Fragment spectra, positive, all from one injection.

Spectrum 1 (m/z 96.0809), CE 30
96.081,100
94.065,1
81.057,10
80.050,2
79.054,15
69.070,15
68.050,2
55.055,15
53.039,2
The ion is C6H10N+. Possibly formed in the source. Retention time: 5.5 min.
Annotated peaks: 53.039: C4H5+ (C2H5N lost) | 55.055: C4H7+ (C2H3N lost) | 68.050: C4H6N+ (C2H4 lost) | 69.070: C5H9+ (HCN lost) | 79.054: C6H7+ (NH3 lost) | 80.050: C5H6N+ (CH4 lost) | 96.081: C6H10N+ (precursor)

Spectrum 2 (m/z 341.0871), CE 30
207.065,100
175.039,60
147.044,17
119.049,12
[M+H]+, C15H16O9, COc1cc(C=CC(=O)OC(CC(=O)O)C(=O)O)cc(OC)c1O, Sinapoyl malate [level 2]. Belongs to Cinnamic acids and derivatives. Retention time: 5.5 min.
Annotated peaks: 119.049: C8H7O+ | 147.044: C9H7O2+ coumaroyl acylium | 175.039: C10H7O3+ | 207.065: C11H11O4+

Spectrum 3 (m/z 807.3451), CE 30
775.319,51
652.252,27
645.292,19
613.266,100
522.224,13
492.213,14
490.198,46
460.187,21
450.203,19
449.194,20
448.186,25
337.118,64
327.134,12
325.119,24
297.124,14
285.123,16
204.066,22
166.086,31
Likely formula C41H50N4O13 ([M+H]+, ion C41H51N4O13+). Likely class: Tetrapyrroles and derivatives. Retention time: 5.4 min.
Candidates for C41H50N4O13 [M+H]+, with the chance of each: C=CC1=C(C)C(Cc2[nH]c(C3c4[nH]c(Cc5[nH]c(C=O)c(C)c5CCOC5OC(CO)C(O)C(O)C5O)c(C)c4C(=O)C3C(=O)OC)c(CCC(=O)O)c2C)NC1=O: 48% | none of these: 52%
Annotated peaks: 166.086: C9H12NO2+ | 204.066: C11H10NO3+ | 285.123: C16H17N2O3+ | 297.124: C17H17N2O3+ | 325.119: C18H17N2O4+ | 327.134: C18H19N2O4+ | 337.118: C19H17N2O4+ | 448.186: C25H26N3O5+ | 449.194: C25H27N3O5+• | 450.203: C25H28N3O5+ | 460.187: C26H26N3O5+ | 490.198: C27H28N3O6+ | 492.213: C27H30N3O6+ | 522.224: C28H32N3O7+ | 652.252: C33H38N3O11+ | 775.319: C40H47N4O12+ (CH4O lost)

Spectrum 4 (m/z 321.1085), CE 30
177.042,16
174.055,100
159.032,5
Likely formula C15H16N2O6 ([M+H]+, ion C15H17N2O6+). Likely class: Carboxylic acids and derivatives. Retention time: 5.5 min.
Candidates for C15H16N2O6 [M+H]+, with the chance of each: COn1cc(C(=O)NC(CCC(=O)O)C(=O)O)c2ccccc21 (in silico): 20% | COc1cccc2[nH]cc(C(=O)NC(CCC(=O)O)C(=O)O)c12 (in silico): 3% | none of these: 77%
Annotated peaks: 174.055: C10H8NO2+ | 177.042: C9H7NO3+•

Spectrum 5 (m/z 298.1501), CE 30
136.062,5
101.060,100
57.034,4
Likely formula C11H20O8 ([M+NH4]+, ion C11H24NO8+). Retention time: 5.4 min.
Annotated peaks: 57.034: C3H5O+ | 101.060: C5H9O2+

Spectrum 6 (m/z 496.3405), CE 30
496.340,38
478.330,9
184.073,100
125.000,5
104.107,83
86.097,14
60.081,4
Fragments are those of a lysophosphatidylcholine. Mass fits LPC 16:0, C24H50NO7P, as [M+H]+. The spectrum gives chain length, not branching or attachment site. Retention time: 5.4 min.
Annotated peaks: 60.081: C3H10N+ | 86.097: C5H12N+ | 104.107: C5H14NO+ | 125.000: C2H6O4P+ | 184.073: C5H15NO4P+ | 478.330: C24H49NO6P+ (H2O lost) | 496.340: C24H51NO7P+ (precursor)

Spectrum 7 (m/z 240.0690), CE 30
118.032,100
Likely formula C11H13NO3S ([M+H]+, ion C11H14NO3S+). Likely class: Benzene and substituted derivatives. Retention time: 5.5 min.
Annotated peaks: 118.032: C4H8NOS+

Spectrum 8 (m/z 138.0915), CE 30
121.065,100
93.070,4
The ion is C8H12NO+. Likely class: Benzene and substituted derivatives. Retention time: 5.4 min.
Annotated peaks: 93.070: C7H9+ (CH3NO lost) | 121.065: C8H9O+ (NH3 lost)

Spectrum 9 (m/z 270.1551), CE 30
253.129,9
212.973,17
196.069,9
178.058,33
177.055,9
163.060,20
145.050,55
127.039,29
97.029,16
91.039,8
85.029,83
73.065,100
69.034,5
Likely formula C10H20O7 ([M+NH4]+, ion C10H24NO7+). Retention time: 5.3 min.
Candidates for C10H20O7 [M+NH4]+, with the chance of each: 2,3-Butanediol glucoside, CC(O)C(C)OC1OC(CO)C(O)C(O)C1O: 8% | 2-(3-hydroxybutoxy)-6-(hydroxymethyl)oxane-3,4,5-triol, CC(O)CCOC1OC(CO)C(O)C(O)C1O: 5% | none of these: 87%
Annotated peaks: 69.034: C4H5O+ | 73.065: C4H9O+ | 85.029: C4H5O2+ | 91.039: C3H7O3+ | 97.029: C5H5O2+ | 127.039: C6H7O3+ | 145.050: C6H9O4+ | 253.129: C10H21O7+ (NH3 lost)

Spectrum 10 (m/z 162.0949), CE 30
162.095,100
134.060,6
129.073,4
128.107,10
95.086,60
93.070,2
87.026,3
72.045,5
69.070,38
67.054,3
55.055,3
The ion is C7H16NOS+. Retention time: 5.3 min.
Annotated peaks: 55.055: C4H7+ | 67.054: C5H7+ (C2H9NOS lost) | 69.070: C5H9+ (C2H7NOS lost) | 72.045: C3H6NO+ (C4H10S lost) | 87.026: C4H7S+ (C3H9NO lost) | 93.070: C7H9+ (H7NOS lost) | 95.086: C7H11+ (H5NOS lost) | 128.107: C7H14NO+ (H2S lost) | 162.095: C7H16NOS+ (precursor)

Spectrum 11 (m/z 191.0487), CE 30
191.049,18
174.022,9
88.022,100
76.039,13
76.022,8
Likely formula C6H10N2O3S ([M+H]+, ion C6H11N2O3S+). Likely class: Carboxylic acids and derivatives. Retention time: 5.4 min.
Candidates for C6H10N2O3S [M+H]+, with the chance of each: 2-[[(4R)-1,3-thiazolidine-4-carbonyl]amino]acetic acid, O=C(O)CNC(=O)C1CSCN1 (in silico): 19% | none of these: 81%
Annotated peaks: 76.022: C2H6NS+ | 76.039: C2H6NO2+ | 88.022: C3H6NS+ | 174.022: C6H8NO3S+ (NH3 lost) | 191.049: C6H11N2O3S+ (precursor)

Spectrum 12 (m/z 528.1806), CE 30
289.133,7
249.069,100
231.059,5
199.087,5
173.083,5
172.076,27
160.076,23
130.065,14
Likely formula C26H29N3O7S ([M+H]+, ion C26H30N3O7S+). Retention time: 5.4 min.
Annotated peaks: 130.065: C9H8N+ | 160.076: C10H10NO+ | 172.076: C11H10NO+ | 199.087: C12H11N2O+ | 231.059: C12H11N2OS+ | 289.133: C19H17N2O+

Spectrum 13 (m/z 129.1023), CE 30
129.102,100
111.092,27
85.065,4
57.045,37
The ion is C6H13N2O+. Retention time: 5.4 min.
Annotated peaks: 57.045: C2H5N2+ (C4H8O lost) | 85.065: C5H9O+ (CH4N2 lost) | 111.092: C6H11N2+ (H2O lost) | 129.102: C6H13N2O+ (precursor)

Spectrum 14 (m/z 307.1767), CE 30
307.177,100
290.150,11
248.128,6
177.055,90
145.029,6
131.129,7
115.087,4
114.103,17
Putatively Feruloyl agmatine (C15H22N4O3, [M+H]+): c1(O)ccc(C=CC(=O)NCCCCN=C(N)N)cc1OC. Compound class: Cinnamic acids and derivatives. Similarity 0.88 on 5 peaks. Retention time: 5.5 min.
Annotated peaks: 114.103: C5H12N3+ | 131.129: C5H15N4+ | 145.029: C9H5O2+ | 177.055: C10H9O3+ feruloyl acylium | 307.177: C15H23N4O3+ (precursor)

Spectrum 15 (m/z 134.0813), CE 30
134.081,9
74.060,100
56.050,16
The ion is C5H12NO3+. Likely class: Carboxylic acids and derivatives. Retention time: 5.4 min.
Annotated peaks: 56.050: C3H6N+ (C2H6O3 lost) | 74.060: C3H8NO+ (C2H4O2 lost) | 134.081: C5H12NO3+ (precursor)

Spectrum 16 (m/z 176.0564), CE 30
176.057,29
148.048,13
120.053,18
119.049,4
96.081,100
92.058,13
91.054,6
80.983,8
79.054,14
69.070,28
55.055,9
Likely formula C7H13NS2 ([M+H]+, ion C7H14NS2+). Retention time: 5.5 min.
Candidates for C7H13NS2 [M+H]+, with the chance of each: CSSCCCCCC#N (in silico): 16% | none of these: 84%
Annotated peaks: 55.055: C4H7+ | 69.070: C5H9+ | 79.054: C6H7+ (CH7NS2 lost) | 80.983: CH5S2+ (C6H9N lost) | 91.054: C7H7+ (H7NS2 lost) | 96.081: C6H10N+ (CH4S2 lost) | 176.057: C7H14NS2+ (precursor)

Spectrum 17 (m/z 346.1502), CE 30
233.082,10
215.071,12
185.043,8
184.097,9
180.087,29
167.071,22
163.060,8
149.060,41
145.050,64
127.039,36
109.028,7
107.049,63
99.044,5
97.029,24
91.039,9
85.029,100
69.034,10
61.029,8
The ion is C15H24NO8+. Likely class: Organooxygen compounds. Retention time: 5.3 min.
Annotated peaks: 61.029: C2H5O2+ | 69.034: C4H5O+ | 85.029: C4H5O2+ | 91.039: C3H7O3+ | 97.029: C5H5O2+ | 99.044: C5H7O2+ | 107.049: C7H7O+ | 109.028: C6H5O2+ | 127.039: C6H7O3+ | 145.050: C6H9O4+ | 149.060: C9H9O2+ | 163.060: C6H11O5+ | 167.071: C9H11O3+ | 180.087: C6H14NO5+ | 184.097: C9H14NO3+ | 215.071: C13H11O3+ | 233.082: C13H13O4+

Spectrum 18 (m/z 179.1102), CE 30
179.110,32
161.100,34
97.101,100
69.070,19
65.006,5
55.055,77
The ion is C8H19O2S+. Likely class: Sulfoxides. Retention time: 5.4 min.
Annotated peaks: 55.055: C4H7+ | 65.006: CH5OS+ | 69.070: C5H9+ | 97.101: C7H13+ (CH6O2S lost) | 161.100: C8H17OS+ (H2O lost) | 179.110: C8H19O2S+ (precursor)

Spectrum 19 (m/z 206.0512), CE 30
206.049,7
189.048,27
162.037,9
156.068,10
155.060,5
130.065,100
No annotation. Retention time: 5.3 min.

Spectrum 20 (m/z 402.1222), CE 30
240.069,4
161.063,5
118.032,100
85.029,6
Likely formula C17H23NO8S ([M+H]+, ion C17H24NO8S+). Retention time: 5.4 min.
Candidates for C17H23NO8S [M+H]+, with the chance of each: O=C(OCCCC(=NO)SC1OC(CO)C(O)C(O)C1O)c1ccccc1 (in silico): 17% | none of these: 83%
Annotated peaks: 85.029: C4H5O2+ | 118.032: C4H8NOS+ | 161.063: C7H13O2S+ | 240.069: C11H14NO3S+

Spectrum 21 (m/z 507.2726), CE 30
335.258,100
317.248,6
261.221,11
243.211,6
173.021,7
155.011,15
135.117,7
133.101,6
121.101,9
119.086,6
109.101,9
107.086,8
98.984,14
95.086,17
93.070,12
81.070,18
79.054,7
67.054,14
[M+H]+ of LPG 18:3, C24H43O9P. Retention time: 5.3 min.
Annotated peaks: 67.054: C5H7+ | 79.054: C6H7+ | 81.070: C6H9+ | 93.070: C7H9+ | 95.086: C7H11+ | 98.984: H4O4P+ | 107.086: C8H11+ | 109.101: C8H13+ | 119.086: C9H11+ | 121.101: C9H13+ | 133.101: C10H13+ | 135.117: C10H15+ | 155.011: C3H8O5P+ | 173.021: C3H10O6P+ | 243.211: C18H27+ | 261.221: C18H29O+ | 317.248: C21H33O2+ | 335.258: C21H35O3+

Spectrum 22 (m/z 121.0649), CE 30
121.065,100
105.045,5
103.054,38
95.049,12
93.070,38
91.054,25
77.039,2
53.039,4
The ion is C8H9O+. Retention time: 5.5 min.
Annotated peaks: 53.039: C4H5+ (C4H4O lost) | 77.039: C6H5+ (C2H4O lost) | 91.054: C7H7+ (CH2O lost) | 93.070: C7H9+ (CO lost) | 95.049: C6H7O+ (C2H2 lost) | 103.054: C8H7+ (H2O lost) | 121.065: C8H9O+ (precursor)

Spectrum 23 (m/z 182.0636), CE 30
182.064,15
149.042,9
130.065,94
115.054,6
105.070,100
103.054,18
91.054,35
The ion is C9H12NOS+. Likely class: Benzene and substituted derivatives. Retention time: 5.5 min.
Annotated peaks: 91.054: C7H7+ (C2H5NOS lost) | 103.054: C8H7+ (CH5NOS lost) | 105.070: C8H9+ (CH3NOS lost) | 115.054: C9H7+ (H5NOS lost) | 130.065: C9H8N+ (H4OS lost) | 182.064: C9H12NOS+ (precursor)

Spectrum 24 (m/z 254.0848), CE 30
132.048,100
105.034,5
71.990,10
Likely formula C12H15NO3S ([M+H]+, ion C12H16NO3S+). Likely class: Benzene and substituted derivatives. Retention time: 5.3 min.
Annotated peaks: 71.990: C2H2NS+ | 105.034: C7H5O+ | 132.048: C5H10NOS+

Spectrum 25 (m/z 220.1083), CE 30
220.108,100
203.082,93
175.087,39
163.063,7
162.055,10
The ion is C11H14N3O2+. Retention time: 5.4 min.
Annotated peaks: 162.055: C9H8NO2+ (C2H6N2 lost) | 175.087: C10H11N2O+ (CH3NO lost) | 203.082: C11H11N2O2+ (NH3 lost) | 220.108: C11H14N3O2+ (precursor)

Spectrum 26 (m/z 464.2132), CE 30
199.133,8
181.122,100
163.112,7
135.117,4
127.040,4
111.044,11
Likely formula C20H30O11 ([M+NH4]+, ion C20H34NO11+). Retention time: 5.4 min.
Annotated peaks: 111.044: C6H7O2+ | 127.040: C6H7O3+ | 135.117: C10H15+ | 163.112: C11H15O+ | 181.122: C11H17O2+ | 199.133: C11H19O3+

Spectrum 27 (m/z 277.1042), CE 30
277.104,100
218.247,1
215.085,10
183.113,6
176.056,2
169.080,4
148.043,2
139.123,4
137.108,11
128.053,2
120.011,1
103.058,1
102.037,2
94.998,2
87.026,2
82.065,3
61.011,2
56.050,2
Formula C11H20N2O2S2 ([M+H]+), rings plus double bonds: 3. No structure assigned. Retention time: 5.4 min.
Annotated peaks: 56.050: C3H6N+ | 61.011: C2H5S+ | 82.065: C5H8N+ | 87.026: C4H7S+ | 94.998: C2H7S2+ | 102.037: C4H8NS+ | 103.058: C5H11S+ | 120.011: C3H6NO2S+ | 128.053: C6H10NS+ | 137.108: C8H13N2+ | 139.123: C8H15N2+ | 148.043: C5H10NO2S+ | 169.080: C8H13N2S+ | 176.056: C7H14NS2+ | 183.113: C9H15N2O2+ (C2H6S2 lost) | 215.085: C9H15N2O2S+ (C2H6S lost) | 277.104: C11H21N2O2S2+ (precursor)

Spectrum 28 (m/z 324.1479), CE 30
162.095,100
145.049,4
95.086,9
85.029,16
Likely formula C13H25NO6S ([M+H]+, ion C13H26NO6S+). Likely class: Organooxygen compounds. Retention time: 5.3 min.
Candidates for C13H25NO6S [M+H]+, with the chance of each: CCCCCCC(=NO)SC1OC(CO)C(O)C(O)C1O (in silico): 9% | CC(C)CCCC(=NO)SC1OC(CO)C(O)C(O)C1O (in silico): 3% | none of these: 88%
Annotated peaks: 85.029: C4H5O2+ | 95.086: C7H11+ | 145.049: C6H9O4+ | 162.095: C7H16NOS+

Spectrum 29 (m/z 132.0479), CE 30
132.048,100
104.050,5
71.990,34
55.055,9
The ion is C5H10NOS+. Likely class: Isothiocyanates. Retention time: 5.3 min.
Annotated peaks: 55.055: C4H7+ (CH3NOS lost) | 71.990: C2H2NS+ (C3H8O lost) | 132.048: C5H10NOS+ (precursor)

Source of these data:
Source: Arabidopsis thaliana
Acquired on: Thermo Q Exactive HF hybrid Orbitrap
This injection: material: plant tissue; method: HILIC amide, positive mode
Title: Arabidopsis Nit1 knockout metabolomics
Repository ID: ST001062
